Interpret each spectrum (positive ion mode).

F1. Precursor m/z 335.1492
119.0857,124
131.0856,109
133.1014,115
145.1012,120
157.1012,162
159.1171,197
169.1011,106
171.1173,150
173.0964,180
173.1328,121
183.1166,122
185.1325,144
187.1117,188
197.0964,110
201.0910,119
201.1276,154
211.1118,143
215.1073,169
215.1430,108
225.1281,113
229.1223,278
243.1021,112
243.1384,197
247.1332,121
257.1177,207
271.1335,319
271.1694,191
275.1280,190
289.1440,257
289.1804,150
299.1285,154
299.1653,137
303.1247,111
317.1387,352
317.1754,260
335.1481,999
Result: Composition C18H23O6+; not identified further. It comes off at 6.7 min.
Annotated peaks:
  335.1481 = precursor
  317.1387 = C18H21O5+ (H2O lost)
  299.1285 = C18H19O4+ (2 H2O lost)
  289.1440 = C17H21O4+ (CH2O2 lost)
  275.1280 = C16H19O4+ (C2H4O2 lost)
  271.1335 = C17H19O3+ (CH2O2 + H2O lost)
  257.1177 = C16H17O3+ (C2H6O3 lost)
  247.1332 = C15H19O3+ (C3H4O3 lost)
  243.1384 = C16H19O2+ (C2H4O4 lost)
  243.1021 = C15H15O3+ (C3H8O3 lost)
  229.1223 = C15H17O2+
  225.1281 = C16H17O+
  215.1430 = C15H19O+
  215.1073 = C14H15O2+
  211.1118 = C15H15O+
  201.1276 = C14H17O+
  201.0910 = C13H13O2+
  197.0964 = C14H13O+
  187.1117 = C13H15O+
  185.1325 = C14H17+
  183.1166 = C14H15+
  173.1328 = C13H17+
  173.0964 = C12H13O+
  171.1173 = C13H15+
  169.1011 = C13H13+
  159.1171 = C12H15+
  157.1012 = C12H13+
  145.1012 = C11H13+
  133.1014 = C10H13+
  131.0856 = C10H11+
  119.0857 = C9H11+

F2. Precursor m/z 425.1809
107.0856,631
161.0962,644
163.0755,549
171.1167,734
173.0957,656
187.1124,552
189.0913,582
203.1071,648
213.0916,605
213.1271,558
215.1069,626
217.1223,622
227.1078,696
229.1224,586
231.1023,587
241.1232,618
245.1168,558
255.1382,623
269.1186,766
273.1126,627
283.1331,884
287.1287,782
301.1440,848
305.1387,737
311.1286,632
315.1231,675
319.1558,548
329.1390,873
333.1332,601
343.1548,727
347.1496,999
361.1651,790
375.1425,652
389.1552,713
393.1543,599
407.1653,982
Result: Composition C21H29O9+; not identified further. It comes off at 6.7 min.
Annotated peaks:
  393.1543 = C20H25O8+ (CH4O lost)
  361.1651 = C20H25O6+ (CH2O2 + H2O lost)
  347.1496 = C19H23O6+ (C2H6O3 lost)
  343.1548 = C20H23O5+ (CH6O4 lost)
  333.1332 = C18H21O6+ (C3H8O3 lost)
  329.1390 = C19H21O5+ (C2H8O4 lost)
  319.1558 = C18H23O5+
  315.1231 = C18H19O5+
  311.1286 = C19H19O4+
  305.1387 = C17H21O5+
  301.1440 = C18H21O4+
  287.1287 = C17H19O4+
  283.1331 = C18H19O3+
  273.1126 = C16H17O4+
  255.1382 = C17H19O2+
  245.1168 = C15H17O3+
  241.1232 = C16H17O2+
  231.1023 = C14H15O3+
  229.1224 = C15H17O2+
  227.1078 = C15H15O2+
  217.1223 = C14H17O2+
  215.1069 = C14H15O2+
  213.1271 = C15H17O+
  213.0916 = C14H13O2+
  203.1071 = C13H15O2+
  189.0913 = C12H13O2+
  187.1124 = C13H15O+
  173.0957 = C12H13O+
  171.1167 = C13H15+
  163.0755 = C10H11O2+
  161.0962 = C11H13O+
  107.0856 = C8H11+

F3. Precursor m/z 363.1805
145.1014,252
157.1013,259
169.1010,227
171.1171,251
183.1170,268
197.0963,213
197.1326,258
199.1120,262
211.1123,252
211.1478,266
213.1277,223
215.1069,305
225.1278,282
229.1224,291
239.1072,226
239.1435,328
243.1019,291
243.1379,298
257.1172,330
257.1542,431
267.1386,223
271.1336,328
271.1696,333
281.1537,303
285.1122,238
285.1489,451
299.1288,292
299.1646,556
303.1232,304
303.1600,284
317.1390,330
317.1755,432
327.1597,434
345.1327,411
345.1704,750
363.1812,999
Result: Composition C20H27O6+; not identified further. It comes off at 6.7 min.
Annotated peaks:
  363.1812 = precursor
  345.1704 = C20H25O5+ (H2O lost)
  327.1597 = C20H23O4+ (2 H2O lost)
  317.1755 = C19H25O4+ (CH2O2 lost)
  317.1390 = C18H21O5+ (C2H6O lost)
  303.1600 = C18H23O4+ (C2H4O2 lost)
  303.1232 = C17H19O5+ (C3H8O lost)
  299.1646 = C19H23O3+ (CH2O2 + H2O lost)
  299.1288 = C18H19O4+ (C2H8O2 lost)
  285.1489 = C18H21O3+ (C2H6O3 lost)
  285.1122 = C17H17O4+ (C3H10O2 lost)
  281.1537 = C19H21O2+ (CH6O4 lost)
  271.1696 = C18H23O2+ (C2H4O4 lost)
  271.1336 = C17H19O3+ (C3H8O3 lost)
  267.1386 = C18H19O2+ (C2H8O4 lost)
  257.1542 = C17H21O2+
  257.1172 = C16H17O3+
  243.1379 = C16H19O2+
  243.1019 = C15H15O3+
  239.1435 = C17H19O+
  229.1224 = C15H17O2+
  225.1278 = C16H17O+
  215.1069 = C14H15O2+
  213.1277 = C15H17O+
  211.1478 = C16H19+
  211.1123 = C15H15O+
  199.1120 = C14H15O+
  197.1326 = C15H17+
  197.0963 = C14H13O+
  183.1170 = C14H15+
  171.1171 = C13H15+
  169.1010 = C13H13+
  157.1013 = C12H13+
  145.1014 = C11H13+

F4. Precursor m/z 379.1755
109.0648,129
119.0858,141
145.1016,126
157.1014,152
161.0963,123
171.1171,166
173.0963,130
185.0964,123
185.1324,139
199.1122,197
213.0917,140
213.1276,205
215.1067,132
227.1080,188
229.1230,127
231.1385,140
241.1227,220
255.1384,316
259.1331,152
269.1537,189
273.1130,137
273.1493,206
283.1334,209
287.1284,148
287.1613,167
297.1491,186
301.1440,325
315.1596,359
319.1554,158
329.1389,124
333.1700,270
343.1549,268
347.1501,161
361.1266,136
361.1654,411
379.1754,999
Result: Composition C20H27O7+; not identified further. It comes off at 6.7 min.
Annotated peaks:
  379.1754 = precursor
  361.1654 = C20H25O6+ (H2O lost)
  347.1501 = C19H23O6+ (CH4O lost)
  343.1549 = C20H23O5+ (2 H2O lost)
  333.1700 = C19H25O5+ (CH2O2 lost)
  329.1389 = C19H21O5+ (CH6O2 lost)
  319.1554 = C18H23O5+ (C2H4O2 lost)
  315.1596 = C19H23O4+ (CH2O2 + H2O lost)
  301.1440 = C18H21O4+ (C2H6O3 lost)
  297.1491 = C19H21O3+ (CH6O4 lost)
  287.1284 = C17H19O4+ (C3H8O3 lost)
  283.1334 = C18H19O3+ (C2H8O4 lost)
  273.1493 = C17H21O3+
  273.1130 = C16H17O4+
  269.1537 = C18H21O2+
  259.1331 = C16H19O3+
  255.1384 = C17H19O2+
  241.1227 = C16H17O2+
  231.1385 = C15H19O2+
  229.1230 = C15H17O2+
  227.1080 = C15H15O2+
  215.1067 = C14H15O2+
  213.1276 = C15H17O+
  213.0917 = C14H13O2+
  199.1122 = C14H15O+
  185.1324 = C14H17+
  185.0964 = C13H13O+
  173.0963 = C12H13O+
  171.1171 = C13H15+
  161.0963 = C11H13O+
  157.1014 = C12H13+
  145.1016 = C11H13+
  119.0858 = C9H11+
  109.0648 = C7H9O+

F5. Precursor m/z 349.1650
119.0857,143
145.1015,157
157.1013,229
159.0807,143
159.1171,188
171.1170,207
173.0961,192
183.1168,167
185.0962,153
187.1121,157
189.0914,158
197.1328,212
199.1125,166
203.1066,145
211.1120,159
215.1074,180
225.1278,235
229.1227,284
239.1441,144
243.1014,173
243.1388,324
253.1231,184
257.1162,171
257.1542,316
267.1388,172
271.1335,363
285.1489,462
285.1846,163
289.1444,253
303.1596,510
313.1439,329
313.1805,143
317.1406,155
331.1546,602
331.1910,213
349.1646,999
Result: Composition C19H25O6+; not identified further. It comes off at 6.7 min.
Annotated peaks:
  349.1646 = precursor
  331.1546 = C19H23O5+ (H2O lost)
  313.1439 = C19H21O4+ (2 H2O lost)
  303.1596 = C18H23O4+ (CH2O2 lost)
  289.1444 = C17H21O4+ (C2H4O2 lost)
  285.1489 = C18H21O3+ (CH2O2 + H2O lost)
  271.1335 = C17H19O3+ (C2H6O3 lost)
  267.1388 = C18H19O2+ (CH6O4 lost)
  257.1542 = C17H21O2+ (C2H4O4 lost)
  253.1231 = C17H17O2+ (C2H8O4 lost)
  243.1388 = C16H19O2+
  243.1014 = C15H15O3+
  239.1441 = C17H19O+
  229.1227 = C15H17O2+
  225.1278 = C16H17O+
  215.1074 = C14H15O2+
  211.1120 = C15H15O+
  203.1066 = C13H15O2+
  199.1125 = C14H15O+
  197.1328 = C15H17+
  189.0914 = C12H13O2+
  187.1121 = C13H15O+
  185.0962 = C13H13O+
  183.1168 = C14H15+
  173.0961 = C12H13O+
  171.1170 = C13H15+
  159.1171 = C12H15+
  159.0807 = C11H11O+
  157.1013 = C12H13+
  145.1015 = C11H13+
  119.0857 = C9H11+

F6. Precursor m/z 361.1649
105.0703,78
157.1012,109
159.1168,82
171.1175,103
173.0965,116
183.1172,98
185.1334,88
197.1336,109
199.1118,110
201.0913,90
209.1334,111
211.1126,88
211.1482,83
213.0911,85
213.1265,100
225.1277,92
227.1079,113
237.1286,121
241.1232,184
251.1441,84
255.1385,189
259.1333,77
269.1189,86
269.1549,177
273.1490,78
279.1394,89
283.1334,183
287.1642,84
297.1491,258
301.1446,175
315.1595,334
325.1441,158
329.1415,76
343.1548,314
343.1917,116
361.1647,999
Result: Composition C20H25O6+; not identified further. It comes off at 6.7 min.
Annotated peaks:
  361.1647 = precursor
  343.1548 = C20H23O5+ (H2O lost)
  325.1441 = C20H21O4+ (2 H2O lost)
  315.1595 = C19H23O4+ (CH2O2 lost)
  301.1446 = C18H21O4+ (C2H4O2 lost)
  297.1491 = C19H21O3+ (CH2O2 + H2O lost)
  287.1642 = C18H23O3+ (C2H2O3 lost)
  283.1334 = C18H19O3+ (C2H6O3 lost)
  279.1394 = C19H19O2+ (CH6O4 lost)
  273.1490 = C17H21O3+ (C3H4O3 lost)
  269.1549 = C18H21O2+ (C2H4O4 lost)
  259.1333 = C16H19O3+
  255.1385 = C17H19O2+
  251.1441 = C18H19O+
  241.1232 = C16H17O2+
  237.1286 = C17H17O+
  227.1079 = C15H15O2+
  225.1277 = C16H17O+
  213.0911 = C14H13O2+
  211.1482 = C16H19+
  211.1126 = C15H15O+
  209.1334 = C16H17+
  201.0913 = C13H13O2+
  199.1118 = C14H15O+
  197.1336 = C15H17+
  185.1334 = C14H17+
  183.1172 = C14H15+
  173.0965 = C12H13O+
  171.1175 = C13H15+
  159.1168 = C12H15+
  157.1012 = C12H13+
  105.0703 = C8H9+

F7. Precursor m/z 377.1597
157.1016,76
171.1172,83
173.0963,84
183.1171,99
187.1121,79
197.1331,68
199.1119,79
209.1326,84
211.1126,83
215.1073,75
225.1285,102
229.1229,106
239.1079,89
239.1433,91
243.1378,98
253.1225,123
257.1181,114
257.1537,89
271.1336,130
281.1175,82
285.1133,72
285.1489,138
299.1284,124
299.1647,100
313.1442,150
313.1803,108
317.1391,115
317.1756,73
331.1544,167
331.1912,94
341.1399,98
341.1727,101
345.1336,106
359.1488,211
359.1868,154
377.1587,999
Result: Composition C20H25O7+; not identified further. It comes off at 6.7 min.
Annotated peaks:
  377.1587 = precursor
  359.1488 = C20H23O6+ (H2O lost)
  345.1336 = C19H21O6+ (CH4O lost)
  341.1399 = C20H21O5+ (2 H2O lost)
  331.1544 = C19H23O5+ (CH2O2 lost)
  317.1391 = C18H21O5+ (C2H4O2 lost)
  313.1442 = C19H21O4+ (CH2O2 + H2O lost)
  299.1647 = C19H23O3+ (CH2O4 lost)
  299.1284 = C18H19O4+ (C2H6O3 lost)
  285.1489 = C18H21O3+ (C2H4O4 lost)
  285.1133 = C17H17O4+ (C3H8O3 lost)
  281.1175 = C18H17O3+ (C2H8O4 lost)
  271.1336 = C17H19O3+
  257.1537 = C17H21O2+
  257.1181 = C16H17O3+
  253.1225 = C17H17O2+
  243.1378 = C16H19O2+
  239.1433 = C17H19O+
  239.1079 = C16H15O2+
  229.1229 = C15H17O2+
  225.1285 = C16H17O+
  215.1073 = C14H15O2+
  211.1126 = C15H15O+
  209.1326 = C16H17+
  199.1119 = C14H15O+
  197.1331 = C15H17+
  187.1121 = C13H15O+
  183.1171 = C14H15+
  173.0963 = C12H13O+
  171.1172 = C13H15+
  157.1016 = C12H13+

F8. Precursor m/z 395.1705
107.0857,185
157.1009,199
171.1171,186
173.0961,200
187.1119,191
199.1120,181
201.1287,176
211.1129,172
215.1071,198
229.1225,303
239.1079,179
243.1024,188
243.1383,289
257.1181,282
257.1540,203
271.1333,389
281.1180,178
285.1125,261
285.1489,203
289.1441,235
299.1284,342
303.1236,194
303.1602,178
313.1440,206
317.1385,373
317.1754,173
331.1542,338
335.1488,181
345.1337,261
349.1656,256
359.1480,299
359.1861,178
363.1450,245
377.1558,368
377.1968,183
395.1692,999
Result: Likely formula C20H26O8 ([M+H]+, ion C20H27O8+). It comes off at 6.8 min.
Annotated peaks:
  395.1692 = precursor
  363.1450 = C19H23O7+ (CH4O lost)
  359.1480 = C20H23O6+ (2 H2O lost)
  349.1656 = C19H25O6+ (CH2O2 lost)
  345.1337 = C19H21O6+ (CH6O2 lost)
  335.1488 = C18H23O6+ (C2H4O2 lost)
  331.1542 = C19H23O5+ (CH2O2 + H2O lost)
  317.1754 = C19H25O4+ (CH2O4 lost)
  317.1385 = C18H21O5+ (C2H6O3 lost)
  313.1440 = C19H21O4+ (CH6O4 lost)
  303.1602 = C18H23O4+ (C2H4O4 lost)
  303.1236 = C17H19O5+ (C3H8O3 lost)
  299.1284 = C18H19O4+ (C2H8O4 lost)
  289.1441 = C17H21O4+
  285.1489 = C18H21O3+
  285.1125 = C17H17O4+
  281.1180 = C18H17O3+
  271.1333 = C17H19O3+
  257.1540 = C17H21O2+
  257.1181 = C16H17O3+
  243.1383 = C16H19O2+
  243.1024 = C15H15O3+
  229.1225 = C15H17O2+
  215.1071 = C14H15O2+
  211.1129 = C15H15O+
  199.1120 = C14H15O+
  187.1119 = C13H15O+
  173.0961 = C12H13O+
  171.1171 = C13H15+
  157.1009 = C12H13+
  107.0857 = C8H11+

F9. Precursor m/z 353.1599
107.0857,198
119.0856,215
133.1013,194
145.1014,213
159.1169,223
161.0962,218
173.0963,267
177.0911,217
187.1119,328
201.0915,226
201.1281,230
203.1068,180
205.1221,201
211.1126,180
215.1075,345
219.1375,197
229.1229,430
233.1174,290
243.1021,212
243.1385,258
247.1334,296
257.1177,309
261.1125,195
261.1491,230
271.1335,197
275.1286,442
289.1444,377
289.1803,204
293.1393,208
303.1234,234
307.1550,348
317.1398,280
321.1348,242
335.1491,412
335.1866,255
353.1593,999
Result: Likely formula C18H24O7 ([M+H]+, ion C18H25O7+). It comes off at 6.8 min.
Annotated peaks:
  353.1593 = precursor
  335.1491 = C18H23O6+ (H2O lost)
  321.1348 = C17H21O6+ (CH4O lost)
  317.1398 = C18H21O5+ (2 H2O lost)
  307.1550 = C17H23O5+ (CH2O2 lost)
  303.1234 = C17H19O5+ (CH6O2 lost)
  293.1393 = C16H21O5+ (C2H4O2 lost)
  289.1444 = C17H21O4+ (CH2O2 + H2O lost)
  275.1286 = C16H19O4+ (C2H6O3 lost)
  271.1335 = C17H19O3+ (CH6O4 lost)
  261.1491 = C16H21O3+ (C2H4O4 lost)
  261.1125 = C15H17O4+ (C3H8O3 lost)
  257.1177 = C16H17O3+ (C2H8O4 lost)
  247.1334 = C15H19O3+
  243.1385 = C16H19O2+
  243.1021 = C15H15O3+
  233.1174 = C14H17O3+
  229.1229 = C15H17O2+
  219.1375 = C14H19O2+
  215.1075 = C14H15O2+
  211.1126 = C15H15O+
  205.1221 = C13H17O2+
  203.1068 = C13H15O2+
  201.1281 = C14H17O+
  201.0915 = C13H13O2+
  187.1119 = C13H15O+
  177.0911 = C11H13O2+
  173.0963 = C12H13O+
  161.0962 = C11H13O+
  159.1169 = C12H15+
  145.1014 = C11H13+
  133.1013 = C10H13+
  119.0856 = C9H11+
  107.0857 = C8H11+

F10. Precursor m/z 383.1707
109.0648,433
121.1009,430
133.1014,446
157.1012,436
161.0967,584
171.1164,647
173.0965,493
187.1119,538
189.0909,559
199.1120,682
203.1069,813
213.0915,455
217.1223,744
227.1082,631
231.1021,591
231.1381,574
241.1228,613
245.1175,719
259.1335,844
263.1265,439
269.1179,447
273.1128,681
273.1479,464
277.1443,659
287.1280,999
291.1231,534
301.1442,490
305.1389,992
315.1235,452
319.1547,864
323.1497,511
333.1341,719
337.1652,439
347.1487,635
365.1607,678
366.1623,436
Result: Likely formula C19H26O8 ([M+H]+, ion C19H27O8+). It comes off at 6.8 min.
Annotated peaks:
  365.1607 = C19H25O7+ (H2O lost)
  347.1487 = C19H23O6+ (2 H2O lost)
  337.1652 = C18H25O6+ (CH2O2 lost)
  333.1341 = C18H21O6+ (CH6O2 lost)
  323.1497 = C17H23O6+ (C2H4O2 lost)
  319.1547 = C18H23O5+ (CH2O2 + H2O lost)
  315.1235 = C18H19O5+ (CH8O3 lost)
  305.1389 = C17H21O5+ (C2H6O3 lost)
  301.1442 = C18H21O4+ (CH6O4 lost)
  291.1231 = C16H19O5+ (C3H8O3 lost)
  287.1280 = C17H19O4+ (C2H8O4 lost)
  277.1443 = C16H21O4+
  273.1479 = C17H21O3+
  273.1128 = C16H17O4+
  269.1179 = C17H17O3+
  259.1335 = C16H19O3+
  245.1175 = C15H17O3+
  241.1228 = C16H17O2+
  231.1381 = C15H19O2+
  231.1021 = C14H15O3+
  217.1223 = C14H17O2+
  203.1069 = C13H15O2+
  199.1120 = C14H15O+
  189.0909 = C12H13O2+
  187.1119 = C13H15O+
  173.0965 = C12H13O+
  171.1164 = C13H15+
  161.0967 = C11H13O+
  157.1012 = C12H13+
  133.1014 = C10H13+
  121.1009 = C9H13+
  109.0648 = C7H9O+

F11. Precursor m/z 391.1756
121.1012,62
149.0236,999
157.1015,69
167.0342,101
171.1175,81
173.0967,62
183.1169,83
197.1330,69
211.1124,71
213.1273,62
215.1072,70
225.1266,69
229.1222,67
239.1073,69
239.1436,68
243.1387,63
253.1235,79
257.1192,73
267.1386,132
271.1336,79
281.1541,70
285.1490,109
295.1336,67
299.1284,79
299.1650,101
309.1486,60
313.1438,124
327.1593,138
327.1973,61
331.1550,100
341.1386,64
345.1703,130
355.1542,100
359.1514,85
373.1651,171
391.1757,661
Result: Composition C21H27O7+; not identified further. It comes off at 6.8 min.
Annotated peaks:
  391.1757 = precursor
  373.1651 = C21H25O6+ (H2O lost)
  355.1542 = C21H23O5+ (2 H2O lost)
  345.1703 = C20H25O5+ (CH2O2 lost)
  341.1386 = C20H21O5+ (CH6O2 lost)
  331.1550 = C19H23O5+ (C2H4O2 lost)
  327.1593 = C20H23O4+ (CH2O2 + H2O lost)
  313.1438 = C19H21O4+ (C2H6O3 lost)
  309.1486 = C20H21O3+ (CH6O4 lost)
  299.1650 = C19H23O3+ (C2H4O4 lost)
  299.1284 = C18H19O4+ (C3H8O3 lost)
  295.1336 = C19H19O3+ (C2H8O4 lost)
  285.1490 = C18H21O3+
  281.1541 = C19H21O2+
  271.1336 = C17H19O3+
  267.1386 = C18H19O2+
  253.1235 = C17H17O2+
  243.1387 = C16H19O2+
  239.1436 = C17H19O+
  239.1073 = C16H15O2+
  229.1222 = C15H17O2+
  215.1072 = C14H15O2+
  213.1273 = C15H17O+
  211.1124 = C15H15O+
  197.1330 = C15H17+
  183.1169 = C14H15+
  173.0967 = C12H13O+
  171.1175 = C13H15+
  167.0342 = C8H7O4+
  157.1015 = C12H13+
  149.0236 = C8H5O3+
  121.1012 = C9H13+

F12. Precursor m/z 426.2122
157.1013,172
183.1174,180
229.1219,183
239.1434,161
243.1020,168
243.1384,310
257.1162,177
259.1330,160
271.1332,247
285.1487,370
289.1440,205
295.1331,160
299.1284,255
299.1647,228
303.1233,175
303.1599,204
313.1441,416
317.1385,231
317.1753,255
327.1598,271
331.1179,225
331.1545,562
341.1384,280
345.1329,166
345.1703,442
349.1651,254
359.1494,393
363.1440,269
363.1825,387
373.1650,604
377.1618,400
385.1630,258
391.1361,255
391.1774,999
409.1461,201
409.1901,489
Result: Likely formula C21H28O8 ([M+NH4]+, ion C21H32NO8+). It comes off at 6.8 min.
Annotated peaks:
  391.1774 = C21H27O7+ (H2O + NH3 lost)
  373.1650 = C21H25O6+ (2 H2O + NH3 lost)
  363.1440 = C19H23O7+ (C2H9NO lost)
  359.1494 = C20H23O6+ (CH9NO2 lost)
  349.1651 = C19H25O6+ (C2H7NO2 lost)
  345.1703 = C20H25O5+ (CH7NO3 lost)
  345.1329 = C19H21O6+ (C2H11NO2 lost)
  341.1384 = C20H21O5+ (CH11NO3 lost)
  331.1545 = C19H23O5+ (C2H9NO3 lost)
  331.1179 = C18H19O6+ (C3H13NO2 lost)
  327.1598 = C20H23O4+ (CH9NO4 lost)
  317.1753 = C19H25O4+
  317.1385 = C18H21O5+
  313.1441 = C19H21O4+
  303.1599 = C18H23O4+
  299.1647 = C19H23O3+
  299.1284 = C18H19O4+
  295.1331 = C19H19O3+
  289.1440 = C17H21O4+
  285.1487 = C18H21O3+
  259.1330 = C16H19O3+
  243.1384 = C16H19O2+
  229.1219 = C15H17O2+
  183.1174 = C14H15+
  157.1013 = C12H13+

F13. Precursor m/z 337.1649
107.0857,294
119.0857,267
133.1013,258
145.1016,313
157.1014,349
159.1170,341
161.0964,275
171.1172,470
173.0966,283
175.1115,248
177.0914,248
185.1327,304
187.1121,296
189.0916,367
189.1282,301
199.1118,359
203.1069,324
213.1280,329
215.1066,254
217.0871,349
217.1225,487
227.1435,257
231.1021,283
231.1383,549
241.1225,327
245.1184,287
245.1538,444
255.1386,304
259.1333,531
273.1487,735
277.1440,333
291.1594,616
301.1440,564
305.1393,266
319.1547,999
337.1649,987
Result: Composition C18H25O6+; not identified further. It comes off at 6.8 min.
Annotated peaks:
  337.1649 = precursor
  319.1547 = C18H23O5+ (H2O lost)
  305.1393 = C17H21O5+ (CH4O lost)
  301.1440 = C18H21O4+ (2 H2O lost)
  291.1594 = C17H23O4+ (CH2O2 lost)
  277.1440 = C16H21O4+ (C2H4O2 lost)
  273.1487 = C17H21O3+ (CH2O2 + H2O lost)
  259.1333 = C16H19O3+ (C2H6O3 lost)
  255.1386 = C17H19O2+ (CH6O4 lost)
  245.1538 = C16H21O2+ (C2H4O4 lost)
  245.1184 = C15H17O3+ (C3H8O3 lost)
  241.1225 = C16H17O2+ (C2H8O4 lost)
  231.1383 = C15H19O2+
  231.1021 = C14H15O3+
  227.1435 = C16H19O+
  217.1225 = C14H17O2+
  217.0871 = C13H13O3+
  215.1066 = C14H15O2+
  213.1280 = C15H17O+
  203.1069 = C13H15O2+
  199.1118 = C14H15O+
  189.1282 = C13H17O+
  189.0916 = C12H13O2+
  187.1121 = C13H15O+
  185.1327 = C14H17+
  177.0914 = C11H13O2+
  175.1115 = C12H15O+
  173.0966 = C12H13O+
  171.1172 = C13H15+
  161.0964 = C11H13O+
  159.1170 = C12H15+
  157.1014 = C12H13+
  145.1016 = C11H13+
  133.1013 = C10H13+
  119.0857 = C9H11+
  107.0857 = C8H11+

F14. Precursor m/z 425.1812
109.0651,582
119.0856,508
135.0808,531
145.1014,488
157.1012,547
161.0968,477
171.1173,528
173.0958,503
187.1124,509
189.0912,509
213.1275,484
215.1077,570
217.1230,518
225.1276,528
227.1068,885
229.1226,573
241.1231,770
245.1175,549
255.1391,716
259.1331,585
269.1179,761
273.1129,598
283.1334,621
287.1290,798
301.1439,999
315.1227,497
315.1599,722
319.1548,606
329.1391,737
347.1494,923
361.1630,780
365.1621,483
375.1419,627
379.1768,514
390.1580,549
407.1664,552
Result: Likely formula C21H28O9 ([M+H]+, ion C21H29O9+). It comes off at 6.8 min.
Annotated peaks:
  379.1768 = C20H27O7+ (CH2O2 lost)
  347.1494 = C19H23O6+ (C2H6O3 lost)
  329.1391 = C19H21O5+ (C2H8O4 lost)
  319.1548 = C18H23O5+
  315.1599 = C19H23O4+
  315.1227 = C18H19O5+
  301.1439 = C18H21O4+
  287.1290 = C17H19O4+
  283.1334 = C18H19O3+
  273.1129 = C16H17O4+
  259.1331 = C16H19O3+
  255.1391 = C17H19O2+
  245.1175 = C15H17O3+
  241.1231 = C16H17O2+
  229.1226 = C15H17O2+
  227.1068 = C15H15O2+
  225.1276 = C16H17O+
  217.1230 = C14H17O2+
  215.1077 = C14H15O2+
  213.1275 = C15H17O+
  189.0912 = C12H13O2+
  187.1124 = C13H15O+
  173.0958 = C12H13O+
  171.1173 = C13H15+
  161.0968 = C11H13O+
  157.1012 = C12H13+
  145.1014 = C11H13+
  135.0808 = C9H11O+
  119.0856 = C9H11+
  109.0651 = C7H9O+

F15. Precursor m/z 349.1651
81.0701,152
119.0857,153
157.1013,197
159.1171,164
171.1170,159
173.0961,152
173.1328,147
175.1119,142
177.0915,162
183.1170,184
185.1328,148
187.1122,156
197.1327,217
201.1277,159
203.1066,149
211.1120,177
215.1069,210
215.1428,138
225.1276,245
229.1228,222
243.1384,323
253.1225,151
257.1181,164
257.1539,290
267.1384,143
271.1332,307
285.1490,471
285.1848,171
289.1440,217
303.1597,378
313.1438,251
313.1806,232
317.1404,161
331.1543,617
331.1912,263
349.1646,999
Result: Composition C19H25O6+; not identified further. It comes off at 6.8 min.
Annotated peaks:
  349.1646 = precursor
  331.1543 = C19H23O5+ (H2O lost)
  313.1438 = C19H21O4+ (2 H2O lost)
  303.1597 = C18H23O4+ (CH2O2 lost)
  289.1440 = C17H21O4+ (C2H4O2 lost)
  285.1490 = C18H21O3+ (CH2O2 + H2O lost)
  271.1332 = C17H19O3+ (C2H6O3 lost)
  267.1384 = C18H19O2+ (CH6O4 lost)
  257.1539 = C17H21O2+ (C2H4O4 lost)
  257.1181 = C16H17O3+ (C3H8O3 lost)
  253.1225 = C17H17O2+ (C2H8O4 lost)
  243.1384 = C16H19O2+
  229.1228 = C15H17O2+
  225.1276 = C16H17O+
  215.1428 = C15H19O+
  215.1069 = C14H15O2+
  211.1120 = C15H15O+
  203.1066 = C13H15O2+
  201.1277 = C14H17O+
  197.1327 = C15H17+
  187.1122 = C13H15O+
  185.1328 = C14H17+
  183.1170 = C14H15+
  177.0915 = C11H13O2+
  175.1119 = C12H15O+
  173.1328 = C13H17+
  173.0961 = C12H13O+
  171.1170 = C13H15+
  159.1171 = C12H15+
  157.1013 = C12H13+
  119.0857 = C9H11+
  81.0701 = C6H9+

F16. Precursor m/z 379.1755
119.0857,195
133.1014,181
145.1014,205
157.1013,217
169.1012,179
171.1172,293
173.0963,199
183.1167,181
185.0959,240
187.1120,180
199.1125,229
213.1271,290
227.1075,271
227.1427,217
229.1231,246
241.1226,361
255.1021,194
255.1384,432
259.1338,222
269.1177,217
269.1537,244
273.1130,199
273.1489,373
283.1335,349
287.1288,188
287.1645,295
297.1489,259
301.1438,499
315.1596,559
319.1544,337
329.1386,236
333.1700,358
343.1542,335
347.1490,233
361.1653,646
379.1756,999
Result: Composition C20H27O7+; not identified further. It comes off at 6.8 min.
Annotated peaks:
  379.1756 = precursor
  361.1653 = C20H25O6+ (H2O lost)
  347.1490 = C19H23O6+ (CH4O lost)
  343.1542 = C20H23O5+ (2 H2O lost)
  333.1700 = C19H25O5+ (CH2O2 lost)
  329.1386 = C19H21O5+ (CH6O2 lost)
  319.1544 = C18H23O5+ (C2H4O2 lost)
  315.1596 = C19H23O4+ (CH2O2 + H2O lost)
  301.1438 = C18H21O4+ (C2H6O3 lost)
  297.1489 = C19H21O3+ (CH6O4 lost)
  287.1645 = C18H23O3+ (C2H4O4 lost)
  287.1288 = C17H19O4+ (C3H8O3 lost)
  283.1335 = C18H19O3+ (C2H8O4 lost)
  273.1489 = C17H21O3+
  273.1130 = C16H17O4+
  269.1537 = C18H21O2+
  269.1177 = C17H17O3+
  259.1338 = C16H19O3+
  255.1384 = C17H19O2+
  241.1226 = C16H17O2+
  229.1231 = C15H17O2+
  227.1427 = C16H19O+
  227.1075 = C15H15O2+
  213.1271 = C15H17O+
  199.1125 = C14H15O+
  187.1120 = C13H15O+
  185.0959 = C13H13O+
  183.1167 = C14H15+
  173.0963 = C12H13O+
  171.1172 = C13H15+
  169.1012 = C13H13+
  157.1013 = C12H13+
  145.1014 = C11H13+
  133.1014 = C10H13+
  119.0857 = C9H11+

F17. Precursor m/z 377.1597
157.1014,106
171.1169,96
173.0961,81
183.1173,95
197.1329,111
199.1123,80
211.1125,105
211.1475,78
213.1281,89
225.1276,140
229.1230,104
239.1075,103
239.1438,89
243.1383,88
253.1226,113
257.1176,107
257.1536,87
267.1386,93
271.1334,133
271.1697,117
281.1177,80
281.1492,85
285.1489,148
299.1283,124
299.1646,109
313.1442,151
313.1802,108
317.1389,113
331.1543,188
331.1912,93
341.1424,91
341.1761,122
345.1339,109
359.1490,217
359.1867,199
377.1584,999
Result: Composition C20H25O7+; not identified further. It comes off at 6.8 min.
Annotated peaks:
  377.1584 = precursor
  359.1490 = C20H23O6+ (H2O lost)
  345.1339 = C19H21O6+ (CH4O lost)
  331.1543 = C19H23O5+ (CH2O2 lost)
  317.1389 = C18H21O5+ (C2H4O2 lost)
  313.1442 = C19H21O4+ (CH2O2 + H2O lost)
  299.1646 = C19H23O3+ (CH2O4 lost)
  299.1283 = C18H19O4+ (C2H6O3 lost)
  285.1489 = C18H21O3+ (C2H4O4 lost)
  281.1177 = C18H17O3+ (C2H8O4 lost)
  271.1697 = C18H23O2+
  271.1334 = C17H19O3+
  267.1386 = C18H19O2+
  257.1536 = C17H21O2+
  257.1176 = C16H17O3+
  253.1226 = C17H17O2+
  243.1383 = C16H19O2+
  239.1438 = C17H19O+
  239.1075 = C16H15O2+
  229.1230 = C15H17O2+
  225.1276 = C16H17O+
  213.1281 = C15H17O+
  211.1475 = C16H19+
  211.1125 = C15H15O+
  199.1123 = C14H15O+
  197.1329 = C15H17+
  183.1173 = C14H15+
  173.0961 = C12H13O+
  171.1169 = C13H15+
  157.1014 = C12H13+

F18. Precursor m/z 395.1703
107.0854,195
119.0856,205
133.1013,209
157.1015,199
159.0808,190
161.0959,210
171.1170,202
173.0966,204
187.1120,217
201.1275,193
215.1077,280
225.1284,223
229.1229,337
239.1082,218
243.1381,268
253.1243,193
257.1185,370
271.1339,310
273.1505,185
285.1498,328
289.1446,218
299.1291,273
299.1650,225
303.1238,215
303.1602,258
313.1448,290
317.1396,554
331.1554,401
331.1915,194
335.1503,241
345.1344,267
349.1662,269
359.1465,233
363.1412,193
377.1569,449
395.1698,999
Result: Likely formula C20H26O8 ([M+H]+, ion C20H27O8+). It comes off at 6.9 min.
Annotated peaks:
  395.1698 = precursor
  349.1662 = C19H25O6+ (CH2O2 lost)
  345.1344 = C19H21O6+ (CH6O2 lost)
  335.1503 = C18H23O6+ (C2H4O2 lost)
  331.1554 = C19H23O5+ (CH2O2 + H2O lost)
  317.1396 = C18H21O5+ (C2H6O3 lost)
  313.1448 = C19H21O4+ (CH6O4 lost)
  303.1602 = C18H23O4+ (C2H4O4 lost)
  303.1238 = C17H19O5+ (C3H8O3 lost)
  299.1650 = C19H23O3+ (CH4O5 lost)
  299.1291 = C18H19O4+ (C2H8O4 lost)
  289.1446 = C17H21O4+
  285.1498 = C18H21O3+
  271.1339 = C17H19O3+
  257.1185 = C16H17O3+
  243.1381 = C16H19O2+
  229.1229 = C15H17O2+
  225.1284 = C16H17O+
  215.1077 = C14H15O2+
  201.1275 = C14H17O+
  187.1120 = C13H15O+
  173.0966 = C12H13O+
  171.1170 = C13H15+
  161.0959 = C11H13O+
  159.0808 = C11H11O+
  157.1015 = C12H13+
  133.1013 = C10H13+
  119.0856 = C9H11+
  107.0854 = C8H11+

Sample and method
Source given for the study: environmental samples
MS platform: Q Exactive
Study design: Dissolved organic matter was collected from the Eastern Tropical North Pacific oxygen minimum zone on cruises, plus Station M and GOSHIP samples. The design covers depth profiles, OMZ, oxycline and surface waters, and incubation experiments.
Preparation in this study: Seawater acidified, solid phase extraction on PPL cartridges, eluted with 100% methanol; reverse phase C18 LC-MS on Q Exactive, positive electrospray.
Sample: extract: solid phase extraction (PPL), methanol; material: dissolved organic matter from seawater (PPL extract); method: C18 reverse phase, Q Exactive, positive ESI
Title: Lab ETNP 2017 and 2018
Keywords: DOM, marine metabolomes
